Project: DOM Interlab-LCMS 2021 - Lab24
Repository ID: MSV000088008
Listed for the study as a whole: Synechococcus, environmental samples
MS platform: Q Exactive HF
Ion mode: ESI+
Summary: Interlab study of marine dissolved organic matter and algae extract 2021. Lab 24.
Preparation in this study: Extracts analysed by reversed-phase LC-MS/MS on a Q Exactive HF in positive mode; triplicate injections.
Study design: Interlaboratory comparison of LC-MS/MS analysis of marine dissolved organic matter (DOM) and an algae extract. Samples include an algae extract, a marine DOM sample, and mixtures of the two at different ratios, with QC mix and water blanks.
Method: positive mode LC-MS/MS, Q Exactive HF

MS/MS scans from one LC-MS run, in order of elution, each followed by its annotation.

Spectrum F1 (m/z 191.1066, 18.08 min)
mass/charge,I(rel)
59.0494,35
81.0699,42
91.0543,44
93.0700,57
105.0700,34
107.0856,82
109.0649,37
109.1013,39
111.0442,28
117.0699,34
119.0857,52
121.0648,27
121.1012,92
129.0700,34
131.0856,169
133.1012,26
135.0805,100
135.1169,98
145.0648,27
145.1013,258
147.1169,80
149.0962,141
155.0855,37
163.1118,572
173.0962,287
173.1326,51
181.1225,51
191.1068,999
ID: The ion is C12H15O2+. Confidence 1.00.
Peak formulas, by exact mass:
- 59.0494 C3H7O+ (C9H8O lost)
- 81.0699 C6H9+ (C6H6O2 lost)
- 91.0543 C7H7+ (C5H8O2 lost)
- 93.0700 C7H9+ (C5H6O2 lost)
- 105.0700 C8H9+ (C4H6O2 lost)
- 107.0856 C8H11+ (C4H4O2 lost)
- 109.0649 C7H9O+ (C5H6O lost)
- 109.1013 C8H13+ (C4H2O2 lost)
- 111.0442 C6H7O2+ (C6H8 lost)
- 117.0699 C9H9+ (C3H6O2 lost)
- 119.0857 C9H11+ (C3H4O2 lost)
- 121.0648 C8H9O+ (C4H6O lost)
- 121.1012 C9H13+ (C3H2O2 lost)
- 129.0700 C10H9+ (C2H6O2 lost)
- 131.0856 C10H11+ (C2H4O2 lost)
- 133.1012 C10H13+ (C2H2O2 lost)
- 135.0805 C9H11O+ (C3H4O lost)
- 135.1169 C10H15+ (C2O2 lost)
- 145.0648 C10H9O+ (C2H6O lost)
- 145.1013 C11H13+ (CH2O2 lost)
- 147.1169 C11H15+ (CO2 lost)
- 149.0962 C10H13O+ (C2H2O lost)
- 155.0855 C12H11+ (2 H2O lost)
- 163.1118 C11H15O+ (CO lost)
- 173.0962 C12H13O+ (H2O lost)
- 191.1068 precursor

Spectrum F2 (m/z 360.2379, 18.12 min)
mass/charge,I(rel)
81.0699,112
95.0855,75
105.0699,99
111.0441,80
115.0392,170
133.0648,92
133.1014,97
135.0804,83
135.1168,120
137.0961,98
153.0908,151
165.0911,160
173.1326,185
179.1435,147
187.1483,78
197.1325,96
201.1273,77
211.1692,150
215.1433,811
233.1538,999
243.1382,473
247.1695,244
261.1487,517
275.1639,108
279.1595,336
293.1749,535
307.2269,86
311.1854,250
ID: Ion C18H34NO6+, likely [M+NH4]+ of C18H30O6; structure open. Confidence 0.98.
Peak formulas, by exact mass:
- 81.0699 C6H9+
- 95.0855 C7H11+
- 105.0699 C8H9+
- 111.0441 C6H7O2+
- 115.0392 C5H7O3+
- 133.0648 C9H9O+
- 133.1014 C10H13+
- 135.0804 C9H11O+
- 135.1168 C10H15+
- 137.0961 C9H13O+
- 153.0908 C9H13O2+
- 165.0911 C10H13O2+ (C8H21NO4 lost)
- 173.1326 C13H17+ (C5H17NO6 lost)
- 179.1435 C12H19O+ (C6H15NO5 lost)
- 187.1483 C14H19+ (C4H15NO6 lost)
- 197.1325 C15H17+ (C3H17NO6 lost)
- 211.1692 C13H23O2+ (C5H11NO4 lost)
- 215.1433 C15H19O+ (C3H15NO5 lost)
- 233.1538 C15H21O2+ (C3H13NO4 lost)
- 243.1382 C16H19O2+ (C2H15NO4 lost)
- 247.1695 C16H23O2+ (C2H11NO4 lost)
- 261.1487 C16H21O3+ (C2H13NO3 lost)
- 275.1639 C17H23O3+ (CH11NO3 lost)
- 279.1595 C16H23O4+ (C2H11NO2 lost)
- 293.1749 C17H25O4+ (CH9NO2 lost)
- 311.1854 C17H27O5+ (CH7NO lost)

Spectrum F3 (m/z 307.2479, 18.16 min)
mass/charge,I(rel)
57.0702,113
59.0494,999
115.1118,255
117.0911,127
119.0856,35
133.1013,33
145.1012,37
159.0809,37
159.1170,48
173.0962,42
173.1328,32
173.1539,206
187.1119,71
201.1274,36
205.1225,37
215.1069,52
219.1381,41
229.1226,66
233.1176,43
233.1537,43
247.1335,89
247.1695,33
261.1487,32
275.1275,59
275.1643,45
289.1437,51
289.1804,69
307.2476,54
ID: Ion C16H35O5+, likely [M+H]+ of C16H34O5; structure open. Class: Organooxygen compounds. Confidence 0.99.
Candidates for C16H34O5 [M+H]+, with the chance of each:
- 0.23 3-[3-[3-(3-butoxypropoxy)propoxy]propoxy]propan-1-ol, CCCCOCCCOCCCOCCCOCCCO
- 0.13 CCCCOCC(C)OCC(C)OCC(C)OCC(C)O
- 0.64 other
Peak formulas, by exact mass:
- 57.0702 C4H9+
- 59.0494 C3H7O+
- 115.1118 C7H15O+ (C9H20O4 lost)
- 117.0911 C6H13O2+ (C10H22O3 lost)
- 159.1170 C12H15+ (C4H20O5 lost)
- 173.1539 C10H21O2+ (C6H14O3 lost)
- 307.2476 precursor

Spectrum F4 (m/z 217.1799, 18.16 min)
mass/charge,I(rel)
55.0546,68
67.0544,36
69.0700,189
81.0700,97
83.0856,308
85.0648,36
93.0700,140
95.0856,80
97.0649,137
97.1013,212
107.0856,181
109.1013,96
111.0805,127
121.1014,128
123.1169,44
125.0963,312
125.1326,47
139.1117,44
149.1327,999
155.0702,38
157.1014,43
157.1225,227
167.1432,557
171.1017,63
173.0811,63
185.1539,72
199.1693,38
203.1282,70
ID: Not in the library, but it fragments like Dodecanedioic acid (O=C(O)CCCCCCCCCCC(=O)O) offset by -13.9793 = +H2 -O. Likely C12H24O3, observed as [M+H]+. Most simply a carbonyl reduced to CH2, position undetermined. The link is tentative.
Peak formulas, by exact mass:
- 55.0546 C4H7+ (C8H18O3 lost)
- 67.0544 C5H7+ (C7H18O3 lost)
- 69.0700 C5H9+ (C7H16O3 lost)
- 81.0700 C6H9+ (C6H16O3 lost)
- 83.0856 C6H11+ (C6H14O3 lost)
- 85.0648 C5H9O+ (C7H16O2 lost)
- 93.0700 C7H9+ (C5H16O3 lost)
- 95.0856 C7H11+ (C5H14O3 lost)
- 97.0649 C6H9O+ (C6H16O2 lost)
- 97.1013 C7H13+ (C5H12O3 lost)
- 107.0856 C8H11+ (C4H14O3 lost)
- 109.1013 C8H13+ (C4H12O3 lost)
- 111.0805 C7H11O+ (C5H14O2 lost)
- 121.1014 C9H13+ (C3H12O3 lost)
- 123.1169 C9H15+ (C3H10O3 lost)
- 125.1326 C9H17+ (C3H8O3 lost)
- 149.1327 C11H17+ (CH8O3 lost)
- 167.1432 C11H19O+ (CH6O2 lost)
- 185.1539 C11H21O2+ (CH4O lost)
- 199.1693 C12H23O2+ (H2O lost)

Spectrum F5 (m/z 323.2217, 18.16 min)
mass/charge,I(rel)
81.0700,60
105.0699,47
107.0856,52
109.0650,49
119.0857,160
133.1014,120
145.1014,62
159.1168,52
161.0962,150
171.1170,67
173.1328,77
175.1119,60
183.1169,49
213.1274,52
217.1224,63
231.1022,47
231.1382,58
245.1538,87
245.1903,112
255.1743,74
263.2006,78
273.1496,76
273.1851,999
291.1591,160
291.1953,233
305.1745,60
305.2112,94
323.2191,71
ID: The ion is C19H31O4+. Confidence 0.99.
Peak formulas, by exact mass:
- 81.0700 C6H9+
- 105.0699 C8H9+
- 107.0856 C8H11+
- 109.0650 C7H9O+
- 119.0857 C9H11+
- 133.1014 C10H13+ (C9H18O4 lost)
- 145.1014 C11H13+ (C8H18O4 lost)
- 159.1168 C12H15+ (C7H16O4 lost)
- 161.0962 C11H13O+ (C8H18O3 lost)
- 171.1170 C13H15+ (C6H16O4 lost)
- 173.1328 C13H17+ (C6H14O4 lost)
- 175.1119 C12H15O+ (C7H16O3 lost)
- 245.1538 C16H21O2+ (C3H10O2 lost)
- 245.1903 C17H25O+ (C2H6O3 lost)
- 255.1743 C18H23O+ (CH8O3 lost)
- 263.2006 C17H27O2+ (C2H4O2 lost)
- 273.1851 C18H25O2+ (CH6O2 lost)
- 291.1953 C18H27O3+ (CH4O lost)
- 305.2112 C19H29O3+ (H2O lost)
- 323.2191 precursor

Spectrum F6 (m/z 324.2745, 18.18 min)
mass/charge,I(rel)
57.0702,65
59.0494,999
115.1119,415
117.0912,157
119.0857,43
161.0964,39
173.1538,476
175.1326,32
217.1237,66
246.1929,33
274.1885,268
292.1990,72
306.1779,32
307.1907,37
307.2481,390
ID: Ion C16H38NO5+, likely [M+NH4]+ of C16H34O5; structure open. Class: Organooxygen compounds. Confidence 0.97.
Candidates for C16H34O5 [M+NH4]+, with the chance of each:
- 0.27 3-[3-[3-(3-butoxypropoxy)propoxy]propoxy]propan-1-ol, CCCCOCCCOCCCOCCCOCCCO
- 0.21 CCCCOCC(C)OCC(C)OCC(C)OCC(C)O
- 0.03 2-[2-[2-(2-butoxypropoxy)propoxy]propoxy]propan-1-ol, CCCCOC(C)COC(C)COC(C)COC(C)CO
- 0.49 other
Peak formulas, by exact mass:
- 57.0702 C4H9+
- 59.0494 C3H7O+
- 115.1119 C7H15O+
- 117.0912 C6H13O2+
- 119.0857 C9H11+
- 173.1538 C10H21O2+ (C6H17NO3 lost)
- 307.2481 C16H35O5+ (NH3 lost)

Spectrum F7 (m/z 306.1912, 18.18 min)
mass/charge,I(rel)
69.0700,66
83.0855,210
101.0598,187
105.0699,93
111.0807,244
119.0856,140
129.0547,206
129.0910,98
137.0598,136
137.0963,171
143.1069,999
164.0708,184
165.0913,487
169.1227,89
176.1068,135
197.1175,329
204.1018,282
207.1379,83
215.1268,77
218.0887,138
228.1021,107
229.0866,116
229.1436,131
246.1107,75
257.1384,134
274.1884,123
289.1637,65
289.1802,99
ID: The ion is C14H28NO6+. Confidence 1.00.
Peak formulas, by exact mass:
- 69.0700 C5H9+
- 83.0855 C6H11+
- 101.0598 C5H9O2+
- 105.0699 C8H9+
- 111.0807 C7H11O+ (C7H17NO5 lost)
- 119.0856 C9H11+ (C5H17NO6 lost)
- 129.0547 C6H9O3+ (C8H19NO3 lost)
- 129.0910 C7H13O2+ (C7H15NO4 lost)
- 137.0598 C8H9O2+ (C6H19NO4 lost)
- 137.0963 C9H13O+ (C5H15NO5 lost)
- 143.1069 C8H15O2+ (C6H13NO4 lost)
- 164.0708 C9H10NO2+ (C5H18O4 lost)
- 165.0913 C10H13O2+ (C4H15NO4 lost)
- 169.1227 C10H17O2+ (C4H11NO4 lost)
- 176.1068 C11H14NO+ (C3H14O5 lost)
- 197.1175 C11H17O3+ (C3H11NO3 lost)
- 204.1018 C12H14NO2+ (C2H14O4 lost)
- 207.1379 C13H19O2+ (CH9NO4 lost)
- 229.1436 C12H21O4+ (C2H7NO2 lost)
- 257.1384 C13H21O5+ (CH7NO lost)

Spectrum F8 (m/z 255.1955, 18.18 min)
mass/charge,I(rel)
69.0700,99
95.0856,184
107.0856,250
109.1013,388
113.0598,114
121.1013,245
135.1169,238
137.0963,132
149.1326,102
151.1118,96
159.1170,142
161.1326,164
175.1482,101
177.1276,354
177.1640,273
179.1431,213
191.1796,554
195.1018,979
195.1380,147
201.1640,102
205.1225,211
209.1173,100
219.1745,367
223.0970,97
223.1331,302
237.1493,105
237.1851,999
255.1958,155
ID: Ion C15H27O3+, likely [M+H]+ of C15H26O3; structure open. Confidence 0.94.
Peak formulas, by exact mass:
- 69.0700 C5H9+ (C10H18O3 lost)
- 95.0856 C7H11+ (C8H16O3 lost)
- 107.0856 C8H11+ (C7H16O3 lost)
- 109.1013 C8H13+ (C7H14O3 lost)
- 113.0598 C6H9O2+ (C9H18O lost)
- 121.1013 C9H13+ (C6H14O3 lost)
- 135.1169 C10H15+ (C5H12O3 lost)
- 137.0963 C9H13O+ (C6H14O2 lost)
- 149.1326 C11H17+ (C4H10O3 lost)
- 151.1118 C10H15O+ (C5H12O2 lost)
- 159.1170 C12H15+ (C3H12O3 lost)
- 161.1326 C12H17+ (C3H10O3 lost)
- 175.1482 C13H19+ (C2H8O3 lost)
- 177.1276 C12H17O+ (C3H10O2 lost)
- 177.1640 C13H21+ (C2H6O3 lost)
- 179.1431 C12H19O+ (C3H8O2 lost)
- 191.1796 C14H23+ (CH2O2 + H2O lost)
- 195.1380 C12H19O2+ (C3H8O lost)
- 201.1640 C15H21+ (3 H2O lost)
- 219.1745 C15H23O+ (2 H2O lost)
- 237.1851 C15H25O2+ (H2O lost)
- 255.1958 precursor

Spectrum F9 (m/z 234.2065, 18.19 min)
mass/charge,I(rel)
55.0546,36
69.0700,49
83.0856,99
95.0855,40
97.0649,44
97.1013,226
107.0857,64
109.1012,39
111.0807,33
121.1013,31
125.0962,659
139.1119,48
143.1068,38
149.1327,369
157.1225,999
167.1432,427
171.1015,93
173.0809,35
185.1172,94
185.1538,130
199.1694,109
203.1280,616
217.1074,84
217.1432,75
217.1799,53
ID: Ion C12H28NO3+, likely [M+NH4]+ of C12H24O3; structure open. Confidence 0.96.
Peak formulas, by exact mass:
- 69.0700 C5H9+ (C7H19NO3 lost)
- 83.0856 C6H11+ (C6H17NO3 lost)
- 97.0649 C6H9O+ (C6H19NO2 lost)
- 97.1013 C7H13+ (C5H15NO3 lost)
- 107.0857 C8H11+ (C4H17NO3 lost)
- 125.0962 C8H13O+ (C4H15NO2 lost)
- 139.1119 C9H15O+ (C3H13NO2 lost)
- 149.1327 C11H17+ (CH11NO3 lost)
- 157.1225 C9H17O2+ (C3H11NO lost)
- 167.1432 C11H19O+ (CH9NO2 lost)
- 185.1538 C11H21O2+ (CH7NO lost)
- 199.1694 C12H23O2+ (H2O + NH3 lost)
- 217.1799 C12H25O3+ (NH3 lost)

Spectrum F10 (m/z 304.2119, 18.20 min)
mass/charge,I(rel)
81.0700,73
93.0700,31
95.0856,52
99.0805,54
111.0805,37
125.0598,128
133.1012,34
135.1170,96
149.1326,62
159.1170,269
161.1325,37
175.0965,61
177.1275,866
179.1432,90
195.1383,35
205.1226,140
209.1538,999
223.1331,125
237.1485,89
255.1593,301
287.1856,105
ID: Ion C15H30NO5+, likely [M+NH4]+ of C15H26O5; structure open. Confidence 0.99.
Peak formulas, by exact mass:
- 81.0700 C6H9+
- 95.0856 C7H11+
- 99.0805 C6H11O+
- 125.0598 C7H9O2+ (C8H21NO3 lost)
- 135.1170 C10H15+ (C5H15NO5 lost)
- 149.1326 C11H17+ (C4H13NO5 lost)
- 159.1170 C12H15+ (C3H15NO5 lost)
- 175.0965 C8H15O4+ (C7H15NO lost)
- 177.1275 C12H17O+ (C3H13NO4 lost)
- 179.1432 C12H19O+ (C3H11NO4 lost)
- 205.1226 C13H17O2+ (C2H13NO3 lost)
- 209.1538 C13H21O2+ (C2H9NO3 lost)
- 223.1331 C13H19O3+ (C2H11NO2 lost)
- 237.1485 C14H21O3+ (CH9NO2 lost)
- 255.1593 C14H23O4+ (CH7NO lost)
- 287.1856 C15H27O5+ (NH3 lost)

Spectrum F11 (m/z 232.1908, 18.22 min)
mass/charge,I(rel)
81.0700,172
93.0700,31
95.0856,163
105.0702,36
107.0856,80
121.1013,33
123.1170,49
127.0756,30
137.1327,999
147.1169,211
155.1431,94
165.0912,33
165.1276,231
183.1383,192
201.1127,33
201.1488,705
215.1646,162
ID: The ion is C12H26NO3+. Class: Fatty Acyls. Confidence 1.00.
Peak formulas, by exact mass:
- 81.0700 C6H9+ (C6H17NO3 lost)
- 95.0856 C7H11+ (C5H15NO3 lost)
- 107.0856 C8H11+ (C4H15NO3 lost)
- 123.1170 C9H15+ (C3H11NO3 lost)
- 137.1327 C10H17+ (C2H9NO3 lost)
- 147.1169 C11H15+ (CH11NO3 lost)
- 155.1431 C10H19O+ (C2H7NO2 lost)
- 165.1276 C11H17O+ (CH9NO2 lost)
- 183.1383 C11H19O2+ (CH7NO lost)
- 201.1488 C11H21O3+ (CH5N lost)
- 215.1646 C12H23O3+ (NH3 lost)

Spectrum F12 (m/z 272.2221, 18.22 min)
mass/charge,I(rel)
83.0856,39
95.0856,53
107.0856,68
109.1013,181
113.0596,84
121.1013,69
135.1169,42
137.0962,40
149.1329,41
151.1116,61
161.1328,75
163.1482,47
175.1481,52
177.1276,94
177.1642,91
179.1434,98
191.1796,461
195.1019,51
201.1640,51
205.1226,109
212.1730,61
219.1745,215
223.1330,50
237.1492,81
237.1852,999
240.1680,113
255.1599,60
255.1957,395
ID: Ion C15H30NO3+, likely [M+NH4]+ of C15H26O3; structure open. Confidence 0.99.
Peak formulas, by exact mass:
- 95.0856 C7H11+ (C8H19NO3 lost)
- 107.0856 C8H11+ (C7H19NO3 lost)
- 109.1013 C8H13+ (C7H17NO3 lost)
- 113.0596 C6H9O2+ (C9H21NO lost)
- 121.1013 C9H13+ (C6H17NO3 lost)
- 135.1169 C10H15+ (C5H15NO3 lost)
- 149.1329 C11H17+ (C4H13NO3 lost)
- 161.1328 C12H17+ (C3H13NO3 lost)
- 163.1482 C12H19+ (C3H11NO3 lost)
- 175.1481 C13H19+ (C2H11NO3 lost)
- 177.1276 C12H17O+ (C3H13NO2 lost)
- 177.1642 C13H21+ (C2H9NO3 lost)
- 179.1434 C12H19O+ (C3H11NO2 lost)
- 191.1796 C14H23+ (CH7NO3 lost)
- 201.1640 C15H21+ (H9NO3 lost)
- 219.1745 C15H23O+ (2 H2O + NH3 lost)
- 237.1852 C15H25O2+ (H2O + NH3 lost)
- 255.1957 C15H27O3+ (NH3 lost)

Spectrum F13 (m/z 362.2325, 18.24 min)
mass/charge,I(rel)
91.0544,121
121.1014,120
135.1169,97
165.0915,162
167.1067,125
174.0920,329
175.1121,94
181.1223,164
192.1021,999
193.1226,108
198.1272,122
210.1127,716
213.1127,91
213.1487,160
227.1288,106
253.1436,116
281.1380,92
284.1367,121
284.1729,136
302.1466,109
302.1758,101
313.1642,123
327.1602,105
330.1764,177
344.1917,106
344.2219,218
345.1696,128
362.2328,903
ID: The ion is C21H32NO4+. Confidence 0.99.
Peak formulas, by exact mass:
- 91.0544 C7H7+
- 121.1014 C9H13+
- 135.1169 C10H15+
- 165.0915 C10H13O2+ (C11H19NO2 lost)
- 167.1067 C10H15O2+ (C11H17NO2 lost)
- 174.0920 C11H12NO+ (C10H20O3 lost)
- 175.1121 C12H15O+ (C9H17NO3 lost)
- 181.1223 C11H17O2+ (C10H15NO2 lost)
- 192.1021 C11H14NO2+ (C10H18O2 lost)
- 193.1226 C12H17O2+ (C9H15NO2 lost)
- 198.1272 C14H16N+ (C7H16O4 lost)
- 210.1127 C11H16NO3+ (C10H16O lost)
- 213.1127 C11H17O4+ (C10H15N lost)
- 213.1487 C12H21O3+ (C9H11NO lost)
- 227.1288 C12H19O4+ (C9H13N lost)
- 253.1436 C14H21O4+ (C7H11N lost)
- 302.1758 C18H24NO3+ (C3H8O lost)
- 344.2219 C21H30NO3+ (H2O lost)
- 362.2328 precursor

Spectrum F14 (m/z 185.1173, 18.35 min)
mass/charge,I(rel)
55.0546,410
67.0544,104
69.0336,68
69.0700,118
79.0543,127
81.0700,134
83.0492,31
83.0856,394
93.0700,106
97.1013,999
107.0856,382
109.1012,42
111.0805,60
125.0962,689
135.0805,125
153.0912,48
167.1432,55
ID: Level 3: related to the [M+H-H2O]+ ion of Azelaic acid, O=C(O)CCCCCCCC(=O)O, with +CH2 (+14.0157 Da). Ion formula C10H17O3+. Likely change: one more CH2 (methylated form or homolog). The formula is firmer than the structure.
Peak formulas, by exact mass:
- 55.0546 C4H7+ (C6H10O3 lost)
- 67.0544 C5H7+ (C5H10O3 lost)
- 69.0336 C4H5O+ (C6H12O2 lost)
- 69.0700 C5H9+ (C5H8O3 lost)
- 79.0543 C6H7+ (C4H10O3 lost)
- 81.0700 C6H9+ (C4H8O3 lost)
- 83.0492 C5H7O+ (C5H10O2 lost)
- 83.0856 C6H11+ (C4H6O3 lost)
- 93.0700 C7H9+ (C3H8O3 lost)
- 97.1013 C7H13+ (C3H4O3 lost)
- 107.0856 C8H11+ (C2H6O3 lost)
- 109.1012 C8H13+ (C2H4O3 lost)
- 111.0805 C7H11O+ (C3H6O2 lost)
- 125.0962 C8H13O+ (C2H4O2 lost)
- 135.0805 C9H11O+ (CH6O2 lost)

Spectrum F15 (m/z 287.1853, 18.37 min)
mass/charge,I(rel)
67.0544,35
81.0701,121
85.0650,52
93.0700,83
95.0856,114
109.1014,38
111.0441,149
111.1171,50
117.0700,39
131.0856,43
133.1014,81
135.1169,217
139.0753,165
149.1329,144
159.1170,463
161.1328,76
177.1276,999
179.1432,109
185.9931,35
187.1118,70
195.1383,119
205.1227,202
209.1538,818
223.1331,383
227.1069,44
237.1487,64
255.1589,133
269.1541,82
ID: Ion C15H27O5+, likely [M+H]+ of C15H26O5; structure open. Confidence 0.95.
Peak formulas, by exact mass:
- 81.0701 C6H9+
- 85.0650 C5H9O+
- 93.0700 C7H9+ (C8H18O5 lost)
- 95.0856 C7H11+ (C8H16O5 lost)
- 111.0441 C6H7O2+ (C9H20O3 lost)
- 111.1171 C8H15+ (C7H12O5 lost)
- 131.0856 C10H11+ (C5H16O5 lost)
- 133.1014 C10H13+ (C5H14O5 lost)
- 135.1169 C10H15+ (C5H12O5 lost)
- 139.0753 C8H11O2+ (C7H16O3 lost)
- 149.1329 C11H17+ (C4H10O5 lost)
- 159.1170 C12H15+ (C3H12O5 lost)
- 161.1328 C12H17+ (C3H10O5 lost)
- 177.1276 C12H17O+ (C3H10O4 lost)
- 179.1432 C12H19O+ (C3H8O4 lost)
- 187.1118 C13H15O+ (C2H12O4 lost)
- 195.1383 C12H19O2+ (C3H8O3 lost)
- 205.1227 C13H17O2+ (C2H10O3 lost)
- 209.1538 C13H21O2+ (C2H6O3 lost)
- 223.1331 C13H19O3+ (C2H8O2 lost)
- 237.1487 C14H21O3+ (CH6O2 lost)
- 255.1589 C14H23O4+ (CH4O lost)

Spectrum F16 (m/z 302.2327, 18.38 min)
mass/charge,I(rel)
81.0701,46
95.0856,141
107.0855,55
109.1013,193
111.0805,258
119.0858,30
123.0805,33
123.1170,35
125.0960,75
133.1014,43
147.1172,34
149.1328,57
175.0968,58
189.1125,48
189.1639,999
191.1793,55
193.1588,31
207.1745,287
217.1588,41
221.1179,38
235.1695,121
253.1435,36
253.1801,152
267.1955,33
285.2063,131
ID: The ion is C16H32NO4+. Confidence 1.00.
Peak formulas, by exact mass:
- 81.0701 C6H9+
- 95.0856 C7H11+
- 107.0855 C8H11+ (C8H21NO4 lost)
- 109.1013 C8H13+ (C8H19NO4 lost)
- 111.0805 C7H11O+ (C9H21NO3 lost)
- 125.0960 C8H13O+ (C8H19NO3 lost)
- 133.1014 C10H13+ (C6H19NO4 lost)
- 149.1328 C11H17+ (C5H15NO4 lost)
- 175.0968 C8H15O4+ (C8H17N lost)
- 189.1125 C9H17O4+ (C7H15N lost)
- 189.1639 C14H21+ (C2H11NO4 lost)
- 191.1793 C14H23+ (C2H9NO4 lost)
- 207.1745 C14H23O+ (C2H9NO3 lost)
- 217.1588 C15H21O+ (CH11NO3 lost)
- 235.1695 C15H23O2+ (CH9NO2 lost)
- 253.1801 C15H25O3+ (CH7NO lost)
- 285.2063 C16H29O4+ (NH3 lost)

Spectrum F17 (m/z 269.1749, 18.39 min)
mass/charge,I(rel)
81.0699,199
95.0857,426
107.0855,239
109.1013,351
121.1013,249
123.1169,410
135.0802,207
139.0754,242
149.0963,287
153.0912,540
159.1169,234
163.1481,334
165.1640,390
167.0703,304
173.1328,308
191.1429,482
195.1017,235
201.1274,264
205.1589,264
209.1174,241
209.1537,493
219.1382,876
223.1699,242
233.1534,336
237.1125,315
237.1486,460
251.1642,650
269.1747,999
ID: The ion is C15H25O4+. Confidence 0.99.
Peak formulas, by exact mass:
- 81.0699 C6H9+ (C9H16O4 lost)
- 95.0857 C7H11+ (C8H14O4 lost)
- 107.0855 C8H11+ (C7H14O4 lost)
- 109.1013 C8H13+ (C7H12O4 lost)
- 121.1013 C9H13+ (C6H12O4 lost)
- 123.1169 C9H15+ (C6H10O4 lost)
- 135.0802 C9H11O+ (C6H14O3 lost)
- 139.0754 C8H11O2+ (C7H14O2 lost)
- 149.0963 C10H13O+ (C5H12O3 lost)
- 153.0912 C9H13O2+ (C6H12O2 lost)
- 159.1169 C12H15+ (C3H10O4 lost)
- 163.1481 C12H19+ (C3H6O4 lost)
- 165.1640 C12H21+ (C3H4O4 lost)
- 167.0703 C9H11O3+ (C6H14O lost)
- 173.1328 C13H17+ (C2H8O4 lost)
- 191.1429 C13H19O+ (C2H6O3 lost)
- 195.1017 C11H15O3+ (C4H10O lost)
- 201.1274 C14H17O+ (CH8O3 lost)
- 205.1589 C14H21O+ (CH2O2 + H2O lost)
- 209.1174 C12H17O3+ (C3H8O lost)
- 209.1537 C13H21O2+ (C2H4O2 lost)
- 219.1382 C14H19O2+ (CH6O2 lost)
- 223.1699 C14H23O2+ (CH2O2 lost)
- 233.1534 C15H21O2+ (2 H2O lost)
- 237.1486 C14H21O3+ (CH4O lost)
- 251.1642 C15H23O3+ (H2O lost)
- 269.1747 precursor

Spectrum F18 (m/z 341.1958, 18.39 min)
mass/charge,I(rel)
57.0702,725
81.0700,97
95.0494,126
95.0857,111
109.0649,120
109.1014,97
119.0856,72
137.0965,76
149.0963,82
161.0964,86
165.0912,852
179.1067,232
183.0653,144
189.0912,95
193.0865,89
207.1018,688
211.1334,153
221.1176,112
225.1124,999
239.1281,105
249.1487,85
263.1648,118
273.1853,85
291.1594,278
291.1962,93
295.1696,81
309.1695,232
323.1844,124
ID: The ion is C18H29O6+. Confidence 0.99.
Peak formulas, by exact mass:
- 57.0702 C4H9+
- 81.0700 C6H9+
- 95.0494 C6H7O+
- 95.0857 C7H11+
- 109.0649 C7H9O+
- 109.1014 C8H13+
- 119.0856 C9H11+
- 137.0965 C9H13O+
- 149.0963 C10H13O+ (C8H16O5 lost)
- 161.0964 C11H13O+ (C7H16O5 lost)
- 165.0912 C10H13O2+ (C8H16O4 lost)
- 179.1067 C11H15O2+ (C7H14O4 lost)
- 183.0653 C9H11O4+ (C9H18O2 lost)
- 193.0865 C11H13O3+ (C7H16O3 lost)
- 207.1018 C12H15O3+ (C6H14O3 lost)
- 211.1334 C12H19O3+ (C6H10O3 lost)
- 221.1176 C13H17O3+ (C5H12O3 lost)
- 225.1124 C12H17O4+ (C6H12O2 lost)
- 239.1281 C13H19O4+ (C5H10O2 lost)
- 249.1487 C15H21O3+ (C3H8O3 lost)
- 263.1648 C16H23O3+ (C2H6O3 lost)
- 291.1594 C17H23O4+ (CH6O2 lost)
- 309.1695 C17H25O5+ (CH4O lost)

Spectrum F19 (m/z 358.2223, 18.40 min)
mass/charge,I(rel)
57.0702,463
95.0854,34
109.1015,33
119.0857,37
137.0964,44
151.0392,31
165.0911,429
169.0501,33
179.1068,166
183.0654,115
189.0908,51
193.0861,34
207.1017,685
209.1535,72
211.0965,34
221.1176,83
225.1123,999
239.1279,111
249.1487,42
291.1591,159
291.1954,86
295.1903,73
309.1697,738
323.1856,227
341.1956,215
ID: Ion C18H32NO6+, likely [M+NH4]+ of C18H28O6; structure open. Confidence 0.98.
Peak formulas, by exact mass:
- 57.0702 C4H9+
- 137.0964 C9H13O+
- 165.0911 C10H13O2+ (C8H19NO4 lost)
- 179.1068 C11H15O2+ (C7H17NO4 lost)
- 183.0654 C9H11O4+ (C9H21NO2 lost)
- 189.0908 C12H13O2+ (C6H19NO4 lost)
- 209.1535 C13H21O2+ (C5H11NO4 lost)
- 225.1123 C12H17O4+ (C6H15NO2 lost)
- 239.1279 C13H19O4+ (C5H13NO2 lost)
- 249.1487 C15H21O3+ (C3H11NO3 lost)
- 291.1591 C17H23O4+ (CH9NO2 lost)
- 295.1903 C17H27O4+ (CH5NO2 lost)
- 309.1697 C17H25O5+ (CH7NO lost)
- 323.1856 C18H27O5+ (H2O + NH3 lost)
- 341.1956 C18H29O6+ (NH3 lost)

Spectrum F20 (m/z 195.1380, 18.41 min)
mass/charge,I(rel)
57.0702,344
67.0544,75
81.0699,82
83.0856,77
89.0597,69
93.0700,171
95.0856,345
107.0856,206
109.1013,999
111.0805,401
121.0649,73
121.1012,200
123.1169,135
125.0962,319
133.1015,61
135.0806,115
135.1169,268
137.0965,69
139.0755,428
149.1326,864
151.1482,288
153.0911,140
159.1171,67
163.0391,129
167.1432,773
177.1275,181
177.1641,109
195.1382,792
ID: The ion is C12H19O2+. Confidence 1.00.
Peak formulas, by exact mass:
- 57.0702 C4H9+ (C8H10O2 lost)
- 67.0544 C5H7+ (C7H12O2 lost)
- 81.0699 C6H9+ (C6H10O2 lost)
- 83.0856 C6H11+ (C6H8O2 lost)
- 93.0700 C7H9+ (C5H10O2 lost)
- 95.0856 C7H11+ (C5H8O2 lost)
- 107.0856 C8H11+ (C4H8O2 lost)
- 109.1013 C8H13+ (C4H6O2 lost)
- 111.0805 C7H11O+ (C5H8O lost)
- 121.0649 C8H9O+ (C4H10O lost)
- 121.1012 C9H13+ (C3H6O2 lost)
- 123.1169 C9H15+ (C3H4O2 lost)
- 125.0962 C8H13O+ (C4H6O lost)
- 133.1015 C10H13+ (C2H6O2 lost)
- 135.0806 C9H11O+ (C3H8O lost)
- 135.1169 C10H15+ (C2H4O2 lost)
- 137.0965 C9H13O+ (C3H6O lost)
- 139.0755 C8H11O2+ (C4H8 lost)
- 149.1326 C11H17+ (CH2O2 lost)
- 151.1482 C11H19+ (CO2 lost)
- 153.0911 C9H13O2+ (C3H6 lost)
- 159.1171 C12H15+ (2 H2O lost)
- 167.1432 C11H19O+ (CO lost)
- 177.1275 C12H17O+ (H2O lost)
- 195.1382 precursor

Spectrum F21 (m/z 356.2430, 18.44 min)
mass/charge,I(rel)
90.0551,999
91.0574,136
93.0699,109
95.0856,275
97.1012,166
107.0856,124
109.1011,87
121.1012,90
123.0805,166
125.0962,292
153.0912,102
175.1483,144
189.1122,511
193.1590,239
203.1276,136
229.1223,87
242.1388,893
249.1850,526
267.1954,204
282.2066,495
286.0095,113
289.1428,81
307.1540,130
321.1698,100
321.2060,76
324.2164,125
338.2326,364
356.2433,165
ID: Ion C19H34NO5+, likely [M+H]+ of C19H33NO5; structure open. Class: Carboxylic acids and derivatives. Confidence 0.89.
Peak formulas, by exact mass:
- 90.0551 C3H8NO2+
- 93.0699 C7H9+
- 95.0856 C7H11+
- 97.1012 C7H13+
- 107.0856 C8H11+
- 109.1011 C8H13+
- 121.1012 C9H13+
- 123.0805 C8H11O+
- 125.0962 C8H13O+
- 153.0912 C9H13O2+
- 175.1483 C13H19+ (C6H15NO5 lost)
- 189.1122 C9H17O4+ (C10H17NO lost)
- 193.1590 C13H21O+ (C6H13NO4 lost)
- 203.1276 C10H19O4+ (C9H15NO lost)
- 242.1388 C12H20NO4+ (C7H14O lost)
- 249.1850 C16H25O2+ (C3H9NO3 lost)
- 267.1954 C16H27O3+ (C3H7NO2 lost)
- 282.2066 C16H28NO3+ (C3H6O2 lost)
- 321.2060 C19H29O4+ (H2O + NH3 lost)
- 324.2164 C18H30NO4+ (CH4O lost)
- 338.2326 C19H32NO4+ (H2O lost)
- 356.2433 precursor

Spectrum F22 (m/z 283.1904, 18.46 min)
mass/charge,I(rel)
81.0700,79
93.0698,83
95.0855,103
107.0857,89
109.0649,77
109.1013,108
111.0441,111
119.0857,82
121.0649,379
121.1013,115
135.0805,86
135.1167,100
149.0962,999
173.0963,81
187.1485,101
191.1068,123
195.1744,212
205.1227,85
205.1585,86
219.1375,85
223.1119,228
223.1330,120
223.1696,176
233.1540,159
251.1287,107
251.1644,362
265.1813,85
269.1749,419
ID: Ion C16H27O4+, likely [M+H]+ of C16H26O4; structure open. Confidence 0.79.
Peak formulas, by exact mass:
- 81.0700 C6H9+
- 93.0698 C7H9+ (C9H18O4 lost)
- 95.0855 C7H11+ (C9H16O4 lost)
- 107.0857 C8H11+ (C8H16O4 lost)
- 109.0649 C7H9O+ (C9H18O3 lost)
- 109.1013 C8H13+ (C8H14O4 lost)
- 111.0441 C6H7O2+ (C10H20O2 lost)
- 119.0857 C9H11+ (C7H16O4 lost)
- 121.0649 C8H9O+ (C8H18O3 lost)
- 121.1013 C9H13+ (C7H14O4 lost)
- 135.0805 C9H11O+ (C7H16O3 lost)
- 135.1167 C10H15+ (C6H12O4 lost)
- 149.0962 C10H13O+ (C6H14O3 lost)
- 187.1485 C14H19+ (C2H8O4 lost)
- 195.1744 C13H23O+ (C3H4O3 lost)
- 205.1227 C13H17O2+ (C3H10O2 lost)
- 205.1585 C14H21O+ (C2H6O3 lost)
- 219.1375 C14H19O2+ (C2H8O2 lost)
- 223.1330 C13H19O3+ (C3H8O lost)
- 223.1696 C14H23O2+ (C2H4O2 lost)
- 233.1540 C15H21O2+ (CH6O2 lost)
- 251.1644 C15H23O3+ (CH4O lost)
- 269.1749 C15H25O4+ (CH2 lost)
